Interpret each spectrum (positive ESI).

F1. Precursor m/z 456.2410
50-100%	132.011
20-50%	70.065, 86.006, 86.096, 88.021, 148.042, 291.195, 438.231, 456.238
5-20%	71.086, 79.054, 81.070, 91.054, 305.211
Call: Best ion formula, uncertain: C23H38NO6S+. RT 155 s.
Fragment ions: 70.065: C4H8N+; 71.086: C5H11+; 79.054: C6H7+; 81.070: C6H9+; 86.006: C3H4NS+; 86.096: C5H12N+; 88.021: C3H6NS+; 91.054: C7H7+; 132.011: C4H6NO2S+; 148.042: C5H10NO2S+; 291.195: C18H27O3+; 305.211: C19H29O3+; 438.231: C23H36NO5S+ (H2O lost); 456.238: precursor

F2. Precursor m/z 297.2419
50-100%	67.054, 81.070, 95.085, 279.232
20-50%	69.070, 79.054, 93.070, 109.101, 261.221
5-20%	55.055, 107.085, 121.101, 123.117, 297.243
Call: The ion is C18H33O3+. RT 155 s.
Fragment ions: 55.055: C4H7+; 67.054: C5H7+; 69.070: C5H9+; 79.054: C6H7+; 81.070: C6H9+; 93.070: C7H9+; 95.085: C7H11+; 107.085: C8H11+; 109.101: C8H13+; 121.101: C9H13+; 123.117: C9H15+; 261.221: C18H29O+ (2 H2O lost); 279.232: C18H31O2+ (H2O lost); 297.243: precursor

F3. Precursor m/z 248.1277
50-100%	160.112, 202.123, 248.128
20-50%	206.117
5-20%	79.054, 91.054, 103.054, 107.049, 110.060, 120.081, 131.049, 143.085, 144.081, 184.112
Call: Likely formula C14H17NO3 ([M+H]+, ion C14H18NO3+). Class: Carboxylic acids and derivatives. RT 155 s.
Fragment ions: 79.054: C6H7+; 91.054: C7H7+; 103.054: C8H7+; 107.049: C7H7O+; 110.060: C6H8NO+; 120.081: C8H10N+; 131.049: C9H7O+; 143.085: C11H11+; 144.081: C10H10N+; 160.112: C11H14N+ (C3H4O3 lost); 184.112: C13H14N+ (CH2O2 + H2O lost); 202.123: C13H16NO+ (CH2O2 lost); 206.117: C12H16NO2+ (C2H2O lost); 248.128: precursor
Chance of each structure for C14H17NO3 [M+H]+: 2-(4-oxopent-2-en-2-ylamino)-3-phenylpropanoic acid, CC(=O)C=C(C)NC(Cc1ccccc1)C(=O)O: 0.44; none of these: 0.56

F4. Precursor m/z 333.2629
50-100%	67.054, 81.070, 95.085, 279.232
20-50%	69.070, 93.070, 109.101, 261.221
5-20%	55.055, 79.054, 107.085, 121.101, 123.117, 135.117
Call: Likely formula C18H36O5 ([M+H]+, ion C18H37O5+). Class: Fatty Acyls. RT 156 s.
Fragment ions: 55.055: C4H7+; 67.054: C5H7+; 69.070: C5H9+; 79.054: C6H7+; 81.070: C6H9+; 93.070: C7H9+; 95.085: C7H11+; 107.085: C8H11+; 109.101: C8H13+; 121.101: C9H13+; 123.117: C9H15+; 135.117: C10H15+; 261.221: C18H29O+ (H8O4 lost); 279.232: C18H31O2+ (3 H2O lost)
Chance of each structure for C18H36O5 [M+H]+: CCCCCC(O)C(O)CC(O)CCCCCCCCC(=O)O (in silico): 0.05; 9,10,13-trihydroxystearic acid, CCCCCC(O)CCC(O)C(O)CCCCCCCC(=O)O: 0.04; 9,12,13-trihydroxyoctadecanoic acid, CCCCCC(O)C(O)CCC(O)CCCCCCCC(=O)O (in silico): 0.03; none of these: 0.88

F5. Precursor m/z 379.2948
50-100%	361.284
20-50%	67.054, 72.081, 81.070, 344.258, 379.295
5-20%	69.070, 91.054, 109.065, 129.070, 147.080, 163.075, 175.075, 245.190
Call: Likely formula C22H38N2O3 ([M+H]+, ion C22H39N2O3+). RT 156 s.
Fragment ions: 67.054: C5H7+; 69.070: C5H9+; 72.081: C4H10N+; 81.070: C6H9+; 91.054: C7H7+; 109.065: C7H9O+; 129.070: C10H9+; 147.080: C10H11O+; 163.075: C10H11O2+; 175.075: C11H11O2+; 245.190: C17H25O+; 344.258: C22H34NO2+ (H2O + NH3 lost); 361.284: C22H37N2O2+ (H2O lost); 379.295: precursor

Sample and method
Species: Mus musculus
Mass spectrometer: Q Exactive
Study design: Small intestine tissue and luminal contents from mice infected with Trypanosoma cruzi (Chagas disease) or uninfected were profiled by untargeted LC-MS/MS. Samples were collected at 12 and 89 days post infection along intestinal positions.
This injection: treatment: Trypanosoma cruzi infection; setting: jejunum; material: small intestine tissue; health: Chagas disease; distance from anus: 25 cm; method: C8 reverse phase, positive mode, Q Exactive ddMS2; time: 12 days post infection
Dataset: Mice GIMap Small-Intestine Positive
